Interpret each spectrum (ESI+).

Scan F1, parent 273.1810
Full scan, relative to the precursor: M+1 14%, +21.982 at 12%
# ++++ [> 70 %]
100.076 [C5H10NO+]
# + [≤ 10 %]
56.050 174.112
Call: Ion formula probably C13H25N2O4+. Class: Carboxylic acids and derivatives. Retention time: 239 s.

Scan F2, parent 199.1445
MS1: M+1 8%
# ++++ [> 70 %]
100.076 [C5H10NO+ (C5H9NO lost)]
# + [≤ 10 %]
56.050
Call: The ion is C10H19N2O2+. Retention time: 273 s.

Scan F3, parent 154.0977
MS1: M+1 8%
# ++++ [> 70 %]
95.061 [C5H7N2+ from *CCc1cnc[nH]1]
# +++ [30–70 %]
154.098 [C7H12N3O+ precursor]
# ++ [10–30 %]
112.087 [C5H10N3+ (C2H2O lost)] 136.087 [C7H10N3+ (H2O lost)]
# + [≤ 10 %]
68.050 [C4H6N+ (C3H6N2O lost)]
Call: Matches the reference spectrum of N-Acetylhistamine. Formula C7H11N3O, ion [M+H]+, structure CC(O)=NCCc1cnc[nH]1. Class: Carboxylic acids and derivatives. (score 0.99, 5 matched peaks). Retention time: 277 s.

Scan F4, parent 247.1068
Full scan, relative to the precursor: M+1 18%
# ++++ [> 70 %]
188.071 [C11H10NO2+ from *C(Cc1c[nH]c2ccccc12)C(=O)O] 201.103 [C12H13N2O+ (CH2O2 lost)]
# +++ [30–70 %]
118.065 [C8H8N+ from *c1c[nH]c2ccccc12] 130.066 [C9H8N+ indolylmethyl (quinolinium)] 132.081 [C9H10N+ from *Cc1c[nH]c2ccccc12] 159.092 [C10H11N2+ tryptophan immonium] 205.097 [C11H13N2O2+ (C2H2O lost)]
# ++ [10–30 %]
115.055 [C9H7+] 142.066 [C10H8N+] 146.060 [C9H8NO+] 170.060 [C11H8NO+ (C2H7NO2 lost)] 187.087 [C11H11N2O+ (C2H4O2 lost)] 229.097 [C13H13N2O2+ (H2O lost)] 247.107 [C13H15N2O3+ precursor]
Call: Level 2: N-Acetyltryptophan | C13H14N2O3 | [M+H]+ | O=C(C)NC(Cc1c[nH]c2ccccc12)C(=O)O Regioisomers cannot be ruled out by MS2. Class: Organic acids and derivatives / Carboxylic acids and derivatives. Retention time: 281 s.

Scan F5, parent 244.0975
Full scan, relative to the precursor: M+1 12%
# ++++ [> 70 %]
244.097 [C14H14NO3+ precursor]
# +++ [30–70 %]
96.045 [C5H6NO+]
# ++ [10–30 %]
79.055 [C6H7+] 103.055 [C8H7+] 131.049 [C9H7O+]
# + [≤ 10 %]
95.050 [C6H7O+] 107.050 [C7H7O+] 149.060 [C9H9O2+ (C5H5NO lost)]
Call: The ion is C14H14NO3+. Class: Phenylpropanoic acids. Retention time: 285 s.
Ranked candidates for C14H14NO3 [M]+: 2-(3-hydroxypyridin-1-ium-1-yl)-3-phenylpropanoate, O=C(O)C(Cc1ccccc1)[n+]1cccc(O)c1: 30% | something else: 70%

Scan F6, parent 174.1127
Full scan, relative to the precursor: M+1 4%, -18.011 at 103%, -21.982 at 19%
# ++++ [> 70 %]
100.076 [C5H10NO+ (C3H6O2 lost)] 128.107 [C7H14NO+ (CH2O2 lost)]
# ++ [10–30 %]
115.087 157.097 174.113 [C8H16NO3+ precursor]
# + [≤ 10 %]
55.055 [C4H7+] 56.050 [C3H6N+] 71.074 98.061 [C5H8NO+ (C3H8O2 lost)] 104.053 110.061 110.097 114.092 [C6H12NO+ (C2H4O2 lost)] 156.066
Call: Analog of 1-Methylpiperidine-2-carboxylic acid (CN1CCCCC1C(=O)O); mass difference +30.0106, +CH2O. That gives C8H15NO3 ([M+H]+). Treat the relationship as a lead only. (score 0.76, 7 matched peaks). Retention time: 294 s.

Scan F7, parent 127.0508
# ++++ [> 70 %]
127.050 [C5H7N2O2+ precursor]
# ++ [10–30 %]
110.024 [C5H4NO2+ (NH3 lost)]
# + [≤ 10 %]
54.035 [C3H4N+ (C2H3NO2 lost)] 56.050 [C3H6N+ (C2HNO2 lost)] 81.045 [C4H5N2+ (CH2O2 lost)] 82.030 [C4H4NO+ (CH3NO lost)] 84.045 [C4H6NO+ (HNCO lost)] 109.040 [C5H5N2O+ (H2O lost)] 109.076
Call: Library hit: Thymine; C5H6N2O2; [M+H]+; Cc1cnc(O)nc1O. Belongs to Diazines. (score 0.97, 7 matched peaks). Retention time: 294 s.

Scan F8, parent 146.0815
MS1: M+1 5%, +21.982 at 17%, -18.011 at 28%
# ++++ [> 70 %]
90.055 [C3H8NO2+ (C3H4O lost)]
# ++ [10–30 %]
76.040 [C2H6NO2+ (C4H6O lost)] 93.860 93.924 107.869
Call: The ion is C6H12NO3+. Retention time: 297 s.

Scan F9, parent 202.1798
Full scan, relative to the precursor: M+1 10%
# ++++ [> 70 %]
202.180 [C11H24NO2+ precursor]
# ++ [10–30 %]
102.092 [C5H12NO+]
# + [≤ 10 %]
57.071 58.066 [C3H8N+] 62.061 [C2H8NO+] 81.071 [C6H9+] 84.081 [C5H10N+ tetrahydropyridinium (piperidine type)] 85.066 [C5H9O+] 86.097
Call: Neutral formula C11H23NO2 ([M+H]+); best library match 4-Hydroxy-1-(2-hydroxyethyl)-2,2,6,6-tetramethylpiperidine, SMILES CC1(C)CC(O)CC(C)(C)N1CCO. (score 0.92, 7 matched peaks). Retention time: 297 s.

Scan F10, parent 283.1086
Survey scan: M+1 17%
# ++++ [> 70 %]
188.071 [C11H10NO2+ (C5H5NO lost)]
# ++ [10–30 %]
118.065 [C8H8N+] 146.060 [C9H8NO+] 283.107 [C16H15N2O3+ precursor]
# + [≤ 10 %]
91.055 [C7H7+] 96.045 [C5H6NO+] 115.055 [C9H7+] 143.073 144.081 [C10H10N+]
Call: The ion is C16H15N2O3+. Retention time: 304 s.
Ranked candidates for C16H15N2O3 [M]+: O=C(O)C(Cc1c[nH]c2ccccc12)[n+]1cccc(O)c1 (in silico): 23% | something else: 77%

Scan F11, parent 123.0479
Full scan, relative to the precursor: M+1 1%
# ++++ [> 70 %]
105.037 [C4H9OS+ (H2O lost)]
# ++ [10–30 %]
62.991 [CH3OS+ (C3H8O lost)] 77.006 [C2H5OS+ (C2H6O lost)] 123.047 [C4H11O2S+ precursor]
# + [≤ 10 %]
65.007 [CH5OS+ (C3H6O lost)]
Call: C4H11O2S+; most likely C4H10O2S as [M+H]+. No structure assigned. Retention time: 308 s.
Ranked candidates for C4H10O2S [M+H]+: 3-methylsulfinylpropan-1-ol, C[S+]([O-])CCCO (in silico): 9% | Thiodiglycol, OCCSCCO: 3% | something else: 88%

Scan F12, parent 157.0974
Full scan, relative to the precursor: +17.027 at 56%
# ++++ [> 70 %]
98.061 [C5H8NO+ (C2H5NO lost)] 115.087 [C5H11N2O+ (C2H2O lost)]
# +++ [30–70 %]
116.071 [C5H10NO2+ (C2H3N lost)]
# ++ [10–30 %]
55.055 [C4H7+] 72.081 [C4H10N+ (C3H3NO2 lost)] 114.092 [C6H12NO+ (HNCO lost)] 157.096 [C7H13N2O2+ precursor]
# + [≤ 10 %]
70.066 [C4H8N+ (C3H5NO2 lost)] 86.097
Call: The ion is C7H13N2O2+. Retention time: 308 s.

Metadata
Sample origin: Homo sapiens
Acquired on: Thermo Q Exactive HF hybrid Orbitrap
Study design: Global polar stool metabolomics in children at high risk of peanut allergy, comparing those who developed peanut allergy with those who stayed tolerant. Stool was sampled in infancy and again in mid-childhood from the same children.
Material: feces
Clinical group: peanut allergic
Time: infancy
Run details: chromatography: HILIC; SeQuant ZIC-pHILIC (150 x 2.1 mm,5um); allergic infant: Allergic infant
Title: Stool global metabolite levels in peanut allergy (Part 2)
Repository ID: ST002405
